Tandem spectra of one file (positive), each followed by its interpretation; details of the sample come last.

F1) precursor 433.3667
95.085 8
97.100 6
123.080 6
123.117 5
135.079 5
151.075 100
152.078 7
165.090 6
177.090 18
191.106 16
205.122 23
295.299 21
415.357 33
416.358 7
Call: Ion formula probably C28H49O3+. Class: Prenol lipids. Confidence 0.79. RT = 336 s.
Assigned peaks: 95.085: C7H11+ | 97.100: C7H13+ | 123.080: C8H11O+ | 123.117: C9H15+ | 135.079: C9H11O+ | 151.075: C9H11O2+ | 165.090: C10H13O2+ | 177.090: C11H13O2+ | 191.106: C12H15O2+ | 205.122: C13H17O2+ | 295.299: C20H39O+ | 415.357: C28H47O2+ loss of H2O

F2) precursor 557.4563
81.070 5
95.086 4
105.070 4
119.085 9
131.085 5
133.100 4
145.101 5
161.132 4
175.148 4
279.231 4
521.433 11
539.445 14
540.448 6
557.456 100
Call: Ion formula probably C36H61O4+. Confidence 0.81. RT = 263 s.
Assigned peaks: 81.070: C6H9+ | 95.086: C7H11+ | 105.070: C8H9+ | 119.085: C9H11+ | 131.085: C10H11+ | 133.100: C10H13+ | 145.101: C11H13+ | 161.132: C12H17+ | 175.148: C13H19+ | 279.231: C18H31O2+ | 521.433: C36H57O2+ loss of 2 H2O | 539.445: C36H59O3+ loss of H2O | 557.456: C36H61O4+ precursor

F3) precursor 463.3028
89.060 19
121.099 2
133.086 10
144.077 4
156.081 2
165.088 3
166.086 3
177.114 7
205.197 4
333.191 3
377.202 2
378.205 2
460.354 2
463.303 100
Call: Ion C25H44NaO6+, likely [M+Na]+ of C25H44O6; structure open. Class: Benzene and substituted derivatives. This ion alone may not settle the call. Confidence 0.91. RT = 283 s.
Assigned peaks: 165.088: C8H14NaO2+ | 463.303: C25H44NaO6+ precursor

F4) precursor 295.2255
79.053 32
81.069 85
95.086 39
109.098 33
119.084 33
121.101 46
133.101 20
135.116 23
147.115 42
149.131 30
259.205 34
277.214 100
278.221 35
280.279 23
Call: The ion is C18H31O3+. Confidence 1.00. RT = 268 s.
Assigned peaks: 79.053: C6H7+ | 81.069: C6H9+ | 95.086: C7H11+ | 119.084: C9H11+ | 121.101: C9H13+ | 133.101: C10H13+ | 135.116: C10H15+ | 149.131: C11H17+ | 259.205: C18H27O+ loss of 2 H2O | 277.214: C18H29O2+ loss of H2O

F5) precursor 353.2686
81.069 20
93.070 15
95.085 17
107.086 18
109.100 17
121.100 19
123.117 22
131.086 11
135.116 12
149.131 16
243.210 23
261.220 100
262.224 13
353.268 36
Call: Lipid MG 18:3 (C21H36O4, [M+H]+); chains and positions are not fixed. Confidence 0.91. RT = 297 s.
Assigned peaks: 81.069: C6H9+ | 93.070: C7H9+ | 95.085: C7H11+ | 107.086: C8H11+ | 109.100: C8H13+ | 121.100: C9H13+ | 123.117: C9H15+ | 131.086: C10H11+ | 135.116: C10H15+ | 149.131: C11H17+ | 243.210: C18H27+ | 261.220: C18H29O+ loss of C3H8O3 | 353.268: C21H37O4+ precursor

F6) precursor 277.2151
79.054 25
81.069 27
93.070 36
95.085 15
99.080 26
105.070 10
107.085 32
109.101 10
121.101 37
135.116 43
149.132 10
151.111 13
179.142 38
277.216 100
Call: The ion is C18H29O2+. Confidence 1.00. RT = 272 s.
Assigned peaks: 79.054: C6H7+ | 81.069: C6H9+ | 93.070: C7H9+ | 95.085: C7H11+ | 99.080: C6H11O+ | 105.070: C8H9+ | 107.085: C8H11+ | 109.101: C8H13+ | 121.101: C9H13+ | 135.116: C10H15+ | 149.132: C11H17+ | 151.111: C10H15O+ | 179.142: C12H19O+ loss of C6H10O | 277.216: C18H29O2+ precursor

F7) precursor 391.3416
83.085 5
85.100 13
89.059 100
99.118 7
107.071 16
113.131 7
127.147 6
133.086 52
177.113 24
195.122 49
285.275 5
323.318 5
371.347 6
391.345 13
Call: Ion C22H47O5+, likely [M+H]+ of C22H46O5; structure open. Class: Organooxygen compounds. Confidence 0.96. RT = 339 s.
Ranked candidates for C22H46O5 [M+H]+: 0.48 2-[2-[2-(2-tetradecoxyethoxy)ethoxy]ethoxy]ethanol, CCCCCCCCCCCCCCOCCOCCOCCOCCO | 0.52 not listed
Assigned peaks: 83.085: C6H11+ | 85.100: C6H13+ | 107.071: C4H11O3+ | 127.147: C9H19+ | 195.122: C8H19O5+ | 391.345: C22H47O5+ precursor

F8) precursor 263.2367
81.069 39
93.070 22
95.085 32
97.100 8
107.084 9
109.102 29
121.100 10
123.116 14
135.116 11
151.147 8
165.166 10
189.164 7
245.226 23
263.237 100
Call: The ion is C18H31O+. Class: Fatty Acyls. Confidence 1.00. RT = 322 s.
Assigned peaks: 81.069: C6H9+ | 93.070: C7H9+ | 95.085: C7H11+ | 107.084: C8H11+ | 109.102: C8H13+ | 121.100: C9H13+ | 123.116: C9H15+ | 135.116: C10H15+ | 151.147: C11H19+ | 189.164: C14H21+ loss of C4H10O | 245.226: C18H29+ loss of H2O | 263.237: C18H31O+ precursor

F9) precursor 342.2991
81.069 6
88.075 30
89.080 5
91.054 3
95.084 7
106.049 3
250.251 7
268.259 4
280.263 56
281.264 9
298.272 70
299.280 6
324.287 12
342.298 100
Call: The ion is C20H40NO3+. Confidence 0.97. RT = 294 s.
Assigned peaks: 81.069: C6H9+ | 88.075: C4H10NO+ | 91.054: C7H7+ | 95.084: C7H11+ | 106.049: C3H8NO3+ | 250.251: C17H32N+ loss of C3H8O3 | 280.263: C18H34NO+ loss of C2H6O2 | 298.272: C18H36NO2+ loss of C2H4O | 324.287: C20H38NO2+ loss of H2O | 342.298: C20H40NO3+ precursor

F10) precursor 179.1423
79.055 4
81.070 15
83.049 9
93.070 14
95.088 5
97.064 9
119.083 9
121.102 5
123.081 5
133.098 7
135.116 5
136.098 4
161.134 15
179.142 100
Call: The ion is C12H19O+. May be an in-source fragment. Confidence 0.99. RT = 272 s.
Assigned peaks: 81.070: C6H9+ loss of C6H10O | 83.049: C5H7O+ loss of C7H12 | 93.070: C7H9+ loss of C5H10O | 97.064: C6H9O+ loss of C6H10 | 123.081: C8H11O+ loss of C4H8 | 135.116: C10H15+ loss of C2H4O | 179.142: C12H19O+ precursor

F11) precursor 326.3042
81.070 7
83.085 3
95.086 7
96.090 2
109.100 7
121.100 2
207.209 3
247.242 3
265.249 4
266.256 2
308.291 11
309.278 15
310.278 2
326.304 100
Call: The ion is C20H40NO2+. Class: Organonitrogen compounds. Confidence 1.00. RT = 328 s.
Assigned peaks: 81.070: C6H9+ | 83.085: C6H11+ | 95.086: C7H11+ | 109.100: C8H13+ | 121.100: C9H13+ | 207.209: C15H27+ | 247.242: C18H31+ loss of C2H9NO2 | 309.278: C20H37O2+ loss of NH3 | 326.304: C20H40NO2+ precursor

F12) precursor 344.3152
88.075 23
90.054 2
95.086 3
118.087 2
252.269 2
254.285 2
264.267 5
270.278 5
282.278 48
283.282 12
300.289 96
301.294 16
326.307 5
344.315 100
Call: Ion C20H42NO3+, likely [M+H]+ of C20H41NO3; structure open. Confidence 0.73. RT = 332 s.
Ranked candidates for C20H41NO3 [M+H]+: 0.10 4-(hydroxymethyl)-2-methyl-6-tetradecyl-1,3-oxazinan-5-ol, CCCCCCCCCCCCCCC1OC(C)NC(CO)C1O | 0.90 not listed
Assigned peaks: 88.075: C4H10NO+ | 264.267: C18H34N+ loss of C2H8O3 | 270.278: C17H36NO+ loss of C3H6O2 | 282.278: C18H36NO+ loss of C2H6O2 | 300.289: C18H38NO2+ loss of C2H4O | 326.307: C20H40NO2+ loss of H2O | 344.315: C20H42NO3+ precursor

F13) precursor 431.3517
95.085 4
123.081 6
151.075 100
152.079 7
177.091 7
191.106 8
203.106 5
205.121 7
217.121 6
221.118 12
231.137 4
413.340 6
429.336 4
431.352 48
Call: The ion is C28H47O3+. Class: Prenol lipids. Confidence 1.00. RT = 320 s.
Assigned peaks: 123.081: C8H11O+ | 151.075: C9H11O2+ | 177.091: C11H13O2+ | 191.106: C12H15O2+ | 203.106: C13H15O2+ | 205.121: C13H17O2+ | 217.121: C14H17O2+ | 221.118: C13H17O3+ | 413.340: C28H45O2+ loss of H2O | 431.352: C28H47O3+ precursor

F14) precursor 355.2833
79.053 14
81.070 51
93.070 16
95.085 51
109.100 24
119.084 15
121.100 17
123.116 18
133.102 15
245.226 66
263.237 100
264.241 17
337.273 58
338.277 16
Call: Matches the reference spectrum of MG 18:2: C21H38O4, ion [M+H]+. RT = 316 s.
Assigned peaks: 79.053: C6H7+ | 81.070: C6H9+ | 93.070: C7H9+ | 95.085: C7H11+ | 109.100: C8H13+ | 121.100: C9H13+ | 123.116: C9H15+ | 133.102: C10H13+ | 245.226: C18H29+ | 263.237: C18H31O+ loss of C3H8O3 | 337.273: C21H37O3+ loss of H2O

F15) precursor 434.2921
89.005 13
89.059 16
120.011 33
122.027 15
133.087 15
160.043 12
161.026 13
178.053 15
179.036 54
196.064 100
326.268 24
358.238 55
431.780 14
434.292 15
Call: Ion C22H44NO5S+, likely [M+H]+ of C22H43NO5S; structure open. Class: Carboxylic acids and derivatives. Confidence 0.95. RT = 285 s.
Ranked candidates for C22H43NO5S [M+H]+: 0.50 CCCCCCCCCCCCCCCC(=O)NC(CSCC(O)CO)C(=O)O | 0.09 CCCCCCCCCCCCCCCC(=O)NC(CSC(CO)CO)C(=O)O | 0.41 not listed
Assigned peaks: 89.005: C3H5OS+ | 120.011: C3H6NO2S+ | 122.027: C3H8NO2S+ | 160.043: C6H10NO2S+ | 178.053: C6H12NO3S+ | 196.064: C6H14NO4S+ | 326.268: C19H36NO3+ | 358.238: C19H36NO3S+ loss of C3H8O2 | 434.292: C22H44NO5S+ precursor

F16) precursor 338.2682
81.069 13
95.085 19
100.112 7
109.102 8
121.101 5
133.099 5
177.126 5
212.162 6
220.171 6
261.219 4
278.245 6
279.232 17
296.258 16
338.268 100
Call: The ion is C20H36NO3+. Confidence 1.00. RT = 291 s.
Assigned peaks: 81.069: C6H9+ | 95.085: C7H11+ | 100.112: C6H14N+ | 109.102: C8H13+ | 121.101: C9H13+ | 177.126: C12H17O+ | 278.245: C18H32NO+ loss of C2H4O2 | 279.232: C18H31O2+ loss of C2H5NO | 296.258: C18H34NO2+ loss of C2H2O | 338.268: C20H36NO3+ precursor

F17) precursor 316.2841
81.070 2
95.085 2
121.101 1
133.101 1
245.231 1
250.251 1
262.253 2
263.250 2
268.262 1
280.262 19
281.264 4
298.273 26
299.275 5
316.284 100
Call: Ion C18H38NO3+, likely [M+H]+ of C18H37NO3; structure open. Confidence 0.95. RT = 268 s.
Assigned peaks: 81.070: C6H9+ | 95.085: C7H11+ | 121.101: C9H13+ | 133.101: C10H13+ | 250.251: C17H32N+ loss of CH6O3 | 262.253: C18H32N+ loss of 3 H2O | 268.262: C17H34NO+ loss of CH4O2 | 280.262: C18H34NO+ loss of 2 H2O | 298.273: C18H36NO2+ loss of H2O | 316.284: C18H38NO3+ precursor

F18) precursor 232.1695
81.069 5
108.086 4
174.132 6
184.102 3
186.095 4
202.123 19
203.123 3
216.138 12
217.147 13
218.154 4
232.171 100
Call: Ion C15H22NO+, likely [M+H]+ of C15H21NO; structure open. Confidence 0.92. RT = 313 s.
Assigned peaks: 81.069: C6H9+ | 202.123: C13H16NO+ loss of C2H6 | 216.138: C14H18NO+ loss of CH4 | 217.147: C14H19NO+• | 218.154: C14H20NO+ loss of CH2 | 232.171: C15H22NO+ precursor

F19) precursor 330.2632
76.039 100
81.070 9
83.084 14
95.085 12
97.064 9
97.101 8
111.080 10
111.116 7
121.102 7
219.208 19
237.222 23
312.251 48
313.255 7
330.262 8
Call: Putatively 3-hydroxyhexadecanoyl glycine (C18H35NO4, [M+H]+): CCCCCCCCCCCCCC(O)CC(=O)NCC(=O)O Chain isomers are possible. Belongs to Carboxylic acids and derivatives. RT = 269 s.
Assigned peaks: 76.039: C2H6NO2+ | 81.070: C6H9+ | 83.084: C6H11+ | 95.085: C7H11+ | 97.064: C6H9O+ | 97.101: C7H13+ | 111.080: C7H11O+ | 111.116: C8H15+ | 121.102: C9H13+ | 237.222: C16H29O+ loss of C2H7NO3 | 312.251: C18H34NO3+ loss of H2O | 330.262: C18H36NO4+ precursor

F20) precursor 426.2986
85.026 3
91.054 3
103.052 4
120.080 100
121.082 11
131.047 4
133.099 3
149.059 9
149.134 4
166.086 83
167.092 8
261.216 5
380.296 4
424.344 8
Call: Ion C27H40NO3+, likely [M+H]+ of C27H39NO3; structure open. Class: Carboxylic acids and derivatives. Confidence 0.96. RT = 330 s.
Assigned peaks: 120.080: C8H10N+ | 149.059: C9H9O2+ | 166.086: C9H12NO2+ | 380.296: C26H38NO+ loss of CH2O2

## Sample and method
Species: Homo sapiens
Instrument: maXis
Preparation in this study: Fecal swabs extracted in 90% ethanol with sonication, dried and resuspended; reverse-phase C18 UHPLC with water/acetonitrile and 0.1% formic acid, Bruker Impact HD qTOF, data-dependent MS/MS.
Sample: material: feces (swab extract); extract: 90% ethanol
Title: AMG 500 09202016
